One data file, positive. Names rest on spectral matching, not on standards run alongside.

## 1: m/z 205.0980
188.070,154 C11H10NO2+ (NH3 lost); 178.051,59; 170.062,206; 160.078,46; 159.093,187 C10H11N2+ tryptophan immonium; 155.060,61; 147.063,61; 146.061,914 C9H8NO+ (C2H5NO lost); 145.086,37; 144.081,484 C10H10N+ (CH3NO2 lost); 143.073,469 C10H9N+•; 142.065,195 C10H8N+ (CH5NO2 lost); 133.086,35; 132.081,315 C9H10N+ from *Cc1c[nH]c2ccccc12; 130.065,170 C9H8N+ indolylmethyl (quinolinium); 128.059,28; 119.069,55; 118.065,1000 C8H8N+ from *c1c[nH]c2ccccc12; 117.058,157 C8H7N+•; 116.062,41; 115.053,129; 91.053,41
Call: C11H12N2O2, seen as [M+H]+. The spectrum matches Tryptophan, NC(Cc1c[nH]c2ccccc12)C(=O)O (MSI level 2). Retention 0.9 min.

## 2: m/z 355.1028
193.048,87; 164.043,114; 163.039,1000 C9H7O3+; 146.031,24; 145.030,121 C9H5O2+; 135.044,150 C8H7O2+; 117.032,57
Call: Ion formula probably C16H19O9+. This ion alone may not settle the call. Estimated probability 0.76. Retention 2.4 min.

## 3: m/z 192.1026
192.103,1000 C11H14NO2+ (precursor); 181.072,60; 174.094,66; 151.095,57; 150.092,438 C9H12NO+ (C2H2O lost); 149.084,278 C9H11NO+•; 135.044,92 C8H7O2+ (C3H7N lost); 134.060,265 C8H8NO+ (C3H6O lost); 131.083,28; 108.080,205 C7H10N+ (C4H4O2 lost); 107.073,142 C7H9N+•; 107.049,60 C7H7O+ (C4H7NO lost); 106.064,43
Call: Ion formula C11H14NO2+; adduct and structure open. Class: Pyridines and derivatives. Estimated probability 1.00. Retention 2.7 min.

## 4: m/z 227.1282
209.119,125 C12H17O3+ (H2O lost); 191.106,316 C12H15O2+ (2 H2O lost); 167.107,171 C10H15O2+ from *C1CCC(=O)C1CC=CCCO; 163.112,273 C11H15O+ (CH2O2 + H2O lost); 163.042,118; 149.096,1000 C10H13O+ (C2H6O3 lost); 147.079,120; 145.101,449 C11H13+ (CH6O4 lost); 137.098,110; 135.045,107; 132.091,109; 131.086,911 C10H11+ (C2H8O4 lost); 121.102,205 C9H13+; 121.066,164; 119.086,176 C9H11+; 117.069,132 C9H9+; 107.086,426 C8H11+; 107.047,121; 105.069,337 C8H9+; 93.069,188 C7H9+; 91.054,145 C7H7+; 79.055,162 C6H7+
Call: [M+H]+, C12H18O4, C(=O)(O)CC1CCC(=O)C1CC=CCCO, 12-hydroxyjasmonic acid [level 2]. Retention 3.2 min.

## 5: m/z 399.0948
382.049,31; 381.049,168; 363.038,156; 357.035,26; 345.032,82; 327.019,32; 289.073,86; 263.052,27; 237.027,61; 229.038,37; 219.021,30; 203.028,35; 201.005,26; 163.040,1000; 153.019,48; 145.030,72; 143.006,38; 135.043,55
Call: No confident match or formula. Retention 3.5 min.

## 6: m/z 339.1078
337.107,155; 178.059,150; 177.055,1000 C10H9O3+; 149.059,111; 146.030,62; 145.029,735 C9H5O2+; 134.041,53; 117.034,119 C8H5O+; 91.054,77 C7H7+
Call: Ion formula C16H19O8+; adduct and structure open. Class: Cinnamic acids and derivatives. Estimated probability 0.99. Retention 3.6 min.

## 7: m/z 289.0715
289.071,93 C15H13O6+ (precursor); 179.035,31 C9H7O4+; 171.028,39; 164.043,34; 163.040,397 C9H7O3+; 154.022,87; 153.019,1000 C7H5O4+; 145.030,61 C9H5O2+; 135.045,103 C8H7O2+
Call: [M+H]+ of Eriodictyol (C15H12O6); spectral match. c1(C2CC(=O)c3c(O)cc(O)cc3O2)ccc(O)c(O)c1 Could also be O=C1c2cc(O)cc(O)c2OCC1c1ccc(O)c(O)c1. Retention 3.7 min.

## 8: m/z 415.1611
415.155,38; 371.167,25; 237.033,26; 177.168,36; 177.054,164; 169.123,114 C10H17O2+; 168.111,54; 167.108,412 C10H15O2+; 159.027,23; 151.112,214 C10H15O+; 150.099,158; 149.096,1000 C10H13O+; 149.059,68; 145.050,34; 145.028,61 C9H5O2+; 132.088,24; 131.087,181 C10H11+; 131.050,41 C9H7O+; 127.038,44 C6H7O3+; 123.117,32; 121.103,57; 107.083,35
Call: Ion formula C19H27O10+; adduct and structure open. Estimated probability 0.92. Retention 3.9 min.

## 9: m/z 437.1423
437.142,616 C19H26NaO10+ (precursor); 397.181,22; 396.170,23; 395.168,111; 394.158,191; 393.153,1000 C18H26NaO8+ (CO2 lost); 353.151,49; 352.147,92; 351.142,461 C16H24NaO7+ (C3H2O3 lost); 333.134,33; 289.057,38; 273.074,49 C13H14NaO5+; 271.049,31; 217.086,120 C13H13O3+; 189.090,166 C10H14NaO2+; 188.079,22; 169.122,38; 167.107,25; 163.040,23; 149.094,77 C8H14NaO+; 147.046,63; 107.084,27
Call: Ion C19H26NaO10+, likely [M+Na]+ of C19H26O10; structure open. Estimated probability 0.94. Retention 4.0 min.

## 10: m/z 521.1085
521.109,181 C27H21O11+ (precursor); 342.070,141; 341.067,712 C18H13O7+; 324.059,216; 323.056,1000 C18H11O6+; 297.075,96; 296.064,123; 295.061,604 C17H11O5+; 278.053,99; 277.050,532 C17H9O4+; 267.065,139 C16H11O4+; 250.059,102; 249.055,622 C16H9O3+; 187.040,87 C11H7O3+; 181.050,82 C9H9O4+; 163.039,91 C9H7O3+; 153.055,90 C8H9O3+; 140.043,42; 139.039,408 C7H7O3+; 137.024,187 C7H5O3+; 135.045,184 C8H7O2+; 111.044,63 C6H7O2+
Call: Ion C27H21O11+, likely [M+H]+ of C27H20O11; structure open. Estimated probability 0.95. Retention 4.0 min.
Structure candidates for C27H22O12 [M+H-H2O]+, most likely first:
  Lithospermic acid, O=C(C=Cc1ccc(O)c2c1C(C(=O)O)C(c1ccc(O)c(O)c1)O2)OC(Cc1ccc(O)c(O)c1)C(=O)O (9%)
  O=C(O)C=Cc1ccc(O)c2c1C(C(=O)OC(Cc1ccc(O)c(O)c1)C(=O)O)C(c1ccc(O)c(O)c1)O2 (8%)
  other (83%)

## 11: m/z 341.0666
295.061,426 C17H11O5+ (CH2O2 lost); 279.065,895 C17H11O4+ (CH2O3 lost); 277.051,201 C17H9O4+ (CH2O2 + H2O lost); 267.067,195 C16H11O4+ (C2H2O3 lost); 261.056,334 C17H9O3+ (CH4O4 lost); 253.050,222 C15H9O4+ (C3H4O3 lost); 251.072,938 C16H11O3+ (C2H2O4 lost); 250.062,142; 249.057,563; 233.060,705 C16H9O2+; 225.052,176; 224.079,158; 223.076,1000 C15H11O2+; 221.062,429; 205.066,483 C15H9O+; 187.039,267 C11H7O3+; 177.056,475 C10H9O3+; 163.038,249; 159.043,307; 145.030,351 C9H5O2+; 137.024,161 C7H5O3+; 131.049,269 C9H7O+
Call: Ion formula C18H13O7+; adduct and structure open. Estimated probability 0.99. Retention 4.2 min.
Structure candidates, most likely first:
  Przewalskinic acid A, O=C(O)C=Cc1ccc(O)c2c1C(C(=O)O)C(c1ccc(O)c(O)c1)O2 as [M+H-H2O]+ (30%)
  Salvianolic acid G, O=C(O)C1Cc2ccc(O)c3c2C(=Cc2ccc(O)c(O)c2O3)C1=O as [M+H]+ (7%)
  O=C(O)C=Cc1ccc(O)c(O)c1C(=Cc1ccc(O)c(O)c1)C(=O)O as [M+H-H2O]+ (4%)
  other (59%)

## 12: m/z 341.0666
295.062,442; 279.065,640 C17H11O4+ (CH2O3 lost); 277.048,225; 267.066,188 C16H11O4+ (C2H2O3 lost); 261.055,145 C17H9O3+ (CH4O4 lost); 253.051,260 C15H9O4+ (C3H4O3 lost); 251.070,735 C16H11O3+ (C2H2O4 lost); 250.060,170; 249.056,586 C16H9O3+ (C2H4O4 lost); 239.068,132; 233.060,815 C16H9O2+; 225.054,157 C14H9O3+; 223.076,1000 C15H11O2+; 221.059,347; 205.064,425 C15H9O+; 187.040,284 C11H7O3+; 177.055,737 C10H9O3+; 163.039,126 C9H7O3+; 159.046,123; 145.029,480 C9H5O2+; 131.049,305 C9H7O+; 117.034,154 C8H5O+
Call: Ion formula C18H13O7+; adduct and structure open. Estimated probability 0.99. Retention 4.2 min.

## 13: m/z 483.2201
483.219,943 C22H36NaO10+ (precursor); 440.234,115; 439.233,258 C21H36NaO8+ (CO2 lost); 397.216,45; 339.108,30; 290.054,98; 289.054,1000 C9H14NaO9+; 287.034,38; 271.039,51; 245.062,57; 235.167,41 C13H24NaO2+; 227.054,32; 219.174,30; 177.163,34; 177.053,49 C8H10NaO3+; 175.147,31; 163.111,39; 163.038,145; 149.097,94 C10H13O+; 147.042,76 C7H8NaO2+; 145.100,40; 121.101,53 C9H13+
Call: Ion C22H36NaO10+, likely [M+Na]+ of C22H36O10; structure open. Estimated probability 0.93. Retention 4.2 min.
Structure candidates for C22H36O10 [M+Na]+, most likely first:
  CC1=C(CCC(C)O)C(C)(C)CC(OC2OC(COC(=O)CC(=O)O)C(O)C(O)C2O)C1 (in silico) (8%)
  CC(C=CC1C(C)CC(O)CC1(C)C)OC1OC(COC(=O)CC(=O)O)C(O)C(O)C1O (in silico) (5%)
  other (87%)

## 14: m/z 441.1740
441.173,990 C19H30NaO10+ (precursor); 439.236,23; 423.161,33; 398.188,234; 397.184,1000 C18H30NaO8+ (CO2 lost); 395.169,24; 379.174,37; 356.175,62; 355.175,262; 337.161,31; 333.079,37; 289.053,64 C9H14NaO9+; 271.040,24; 245.062,21; 227.055,21; 221.114,23; 193.121,57 C10H18NaO2+; 177.164,30; 135.115,23
Call: Ion C19H30NaO10+, likely [M+Na]+ of C19H30O10; structure open. Estimated probability 0.91. Retention 4.3 min.

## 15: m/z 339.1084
337.106,48; 295.059,103; 279.068,133; 277.048,54; 267.068,40; 251.072,101; 249.054,102; 233.058,122; 225.056,40; 223.076,144 C15H11O2+; 221.062,59; 205.065,103 C15H9O+; 187.037,37; 178.058,95; 177.055,1000 C10H9O3+; 163.040,70 C9H7O3+; 162.033,36; 149.059,130; 146.031,100; 145.028,717 C9H5O2+; 135.046,36; 117.033,130 C8H5O+
Call: Ion formula C16H19O8+; adduct and structure open. Class: Cinnamic acids and derivatives. Estimated probability 0.99. Retention 4.3 min.

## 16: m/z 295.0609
295.061,166 C17H11O5+ (precursor); 285.077,49; 267.066,98 C16H11O4+ (CO lost); 250.060,80; 249.055,429 C16H9O3+ (CH2O2 lost); 222.064,140; 221.060,1000 C15H9O2+ (C2H2O3 lost); 193.066,29; 165.070,42 C13H9+
Call: Ion formula C17H11O5+; adduct and structure open. Estimated probability 1.00. Retention 4.5 min.

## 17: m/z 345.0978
332.055,37; 317.030,154; 314.044,127; 242.057,28; 229.035,102 C9H9O7+; 212.029,39; 211.024,580 C9H7O6+; 186.016,63; 184.032,76; 183.029,1000 C8H7O5+; 168.006,44; 127.039,260 C6H7O3+; 123.007,31; 99.045,88 C5H7O2+
Call: Ion C18H17O7+, likely [M+H]+ of C18H16O7; structure open. Estimated probability 0.81. Retention 4.5 min.

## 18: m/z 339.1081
337.106,82; 309.111,85; 265.089,103; 249.058,46; 237.058,43; 233.055,58; 223.064,43; 194.023,65; 179.065,41; 179.035,234 C9H7O4+; 178.056,92; 178.026,69; 177.055,1000 C10H9O3+; 177.018,54 C9H5O4+; 165.018,192 C8H5O4+; 150.030,152; 149.060,107 C9H9O2+; 149.023,62 C8H5O3+; 146.030,73; 145.028,535 C9H5O2+; 133.029,110 C8H5O2+; 117.037,97
Call: Ion formula C16H19O8+; adduct and structure open. Class: Cinnamic acids and derivatives. Estimated probability 0.99. Retention 4.6 min.

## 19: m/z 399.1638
399.164,1000 C17H28NaO9+ (precursor); 389.149,47; 356.176,53; 355.175,283 C16H28NaO7+ (CO2 lost); 348.142,65; 347.140,188; 314.163,23; 313.166,84 C16H25O6+ (CH3NaO3 lost); 295.061,24; 289.055,40 C9H14NaO9+; 288.043,32; 287.038,273 C9H12NaO9+; 271.044,40 C9H12NaO8+; 245.064,28 C8H14NaO7+; 244.054,29; 243.048,88 C8H12NaO7+; 237.030,43; 227.055,24 C10H11O6+; 219.017,40; 185.044,25 C8H9O5+; 177.006,38; 158.996,35
Call: Ion C17H28NaO9+, likely [M+Na]+ of C17H28O9; structure open. Estimated probability 0.94. Retention 4.8 min.

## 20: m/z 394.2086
389.151,190; 365.153,75; 348.143,90; 347.138,795; 329.129,65; 237.028,217; 231.052,68; 219.016,120; 195.018,54; 177.007,221; 159.030,209 C6H7O5+; 158.997,116; 147.045,1000 C9H7O2+; 145.050,258 C6H9O4+; 127.040,413 C6H7O3+; 119.049,128 C8H7O+; 116.987,63; 109.029,139 C6H5O2+; 105.020,82; 98.977,73; 87.009,112 C3H3O3+; 85.029,222 C4H5O2+
Call: Ion C17H32NO9+, likely [M+NH4]+ of C17H28O9; structure open. Estimated probability 0.94. Retention 4.8 min.

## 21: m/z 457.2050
457.205,1000 C20H34NaO10+ (precursor); 398.187,17; 397.181,52; 396.214,21; 395.204,152 C19H32NaO7+ (CH2O3 lost); 347.138,53; 347.092,66; 346.082,56; 345.080,318 C12H18NaO10+; 329.090,23; 313.161,46; 287.073,36 C10H16NaO8+; 285.097,21 C13H17O7+; 285.055,19; 283.080,66 C11H16NaO7+; 234.990,34; 219.019,21; 185.042,28 C6H10NaO5+; 174.968,20; 163.043,14; 147.044,41 C9H7O2+; 97.031,18
Call: Ion C20H34NaO10+, likely [M+Na]+ of C20H34O10; structure open. Estimated probability 0.94. Retention 4.8 min.
Structure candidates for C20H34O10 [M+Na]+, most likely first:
  C=CC(CCCCC)OC1OC(COC(=O)CC(C)(O)CC(=O)O)C(O)C(O)C1O (in silico) (15%)
  other (85%)

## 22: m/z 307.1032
187.059,55; 147.045,427 C9H7O2+; 147.010,47; 145.049,201 C6H9O4+; 135.048,55; 127.040,1000 C6H7O3+; 119.050,109 C8H7O+; 116.990,47; 109.027,208; 103.039,396 C4H7O3+; 99.044,263 C5H7O2+; 98.974,58; 97.029,189 C5H5O2+; 85.029,180 C4H5O2+; 81.033,78 C5H5O+; 69.034,49 C4H5O+
Call: Ion formula C12H19O9+; adduct and structure open. Estimated probability 1.00. Retention 4.9 min.

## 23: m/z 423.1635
423.163,1000 C19H28NaO9+ (precursor); 380.179,78; 379.172,359 C18H28NaO7+ (CO2 lost); 371.135,34 C17H23O9+ (C2H5Na lost); 354.132,41; 353.128,105; 337.162,130 C16H26NaO6+ (C3H2O3 lost); 289.053,99 C9H14NaO9+; 287.038,68 C9H12NaO9+; 271.041,45; 243.047,25; 237.028,54; 227.055,29 C10H11O6+; 219.012,26 C5H8NaO8+; 203.058,44; 185.040,38; 177.009,48; 163.045,28; 158.998,38; 135.113,27; 107.086,35 C8H11+; 93.070,27 C7H9+
Call: Ion C19H28NaO9+, likely [M+Na]+ of C19H28O9; structure open. Class: Prenol lipids. Estimated probability 0.95. Retention 4.9 min.

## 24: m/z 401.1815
347.149,118 C19H23O6+ (3 H2O lost); 261.147,319; 243.136,163; 201.126,117; 165.129,159; 163.112,261 C11H15O+; 159.033,154; 153.126,301; 147.117,200 C11H15+; 145.050,155 C6H9O4+; 143.087,150 C11H11+; 137.131,152; 135.117,1000 C10H15+; 127.039,658 C6H7O3+; 109.028,170 C6H5O2+; 107.086,667 C8H11+; 105.071,187 C8H9+; 97.029,194 C5H5O2+; 95.085,191 C7H11+; 93.071,289 C7H9+; 87.008,116 C3H3O3+; 85.029,141 C4H5O2+
Call: Ion formula C19H29O9+; adduct and structure open. Estimated probability 0.98. Retention 4.9 min.

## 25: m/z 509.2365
509.237,519 C24H38NaO10+ (precursor); 507.301,38; 492.227,29; 491.223,67; 466.251,34; 465.247,116 C23H38NaO8+ (CO2 lost); 345.095,25; 295.063,51 C8H16NaO10+; 290.056,121; 289.053,1000 C9H14NaO9+; 288.036,79; 287.038,481 C9H12NaO9+; 271.047,60 C11H11O8+; 261.183,51 C15H26NaO2+; 245.063,91; 243.046,76; 185.041,23; 177.054,54; 163.041,56; 147.118,23; 147.042,62 C7H8NaO2+; 107.084,25
Call: Ion C24H38NaO10+, likely [M+Na]+ of C24H38O10; structure open. Estimated probability 0.94. Retention 5.1 min.

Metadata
Source given for the study: food metagenome
Instrument: maXis
Study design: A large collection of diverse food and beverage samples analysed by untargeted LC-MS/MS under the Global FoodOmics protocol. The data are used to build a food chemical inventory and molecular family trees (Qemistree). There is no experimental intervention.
Material: chocolate mint
Method: dilution 1x
Study: GFOP - subsets - Qemistree
Keywords: food, global foodomics
Accession: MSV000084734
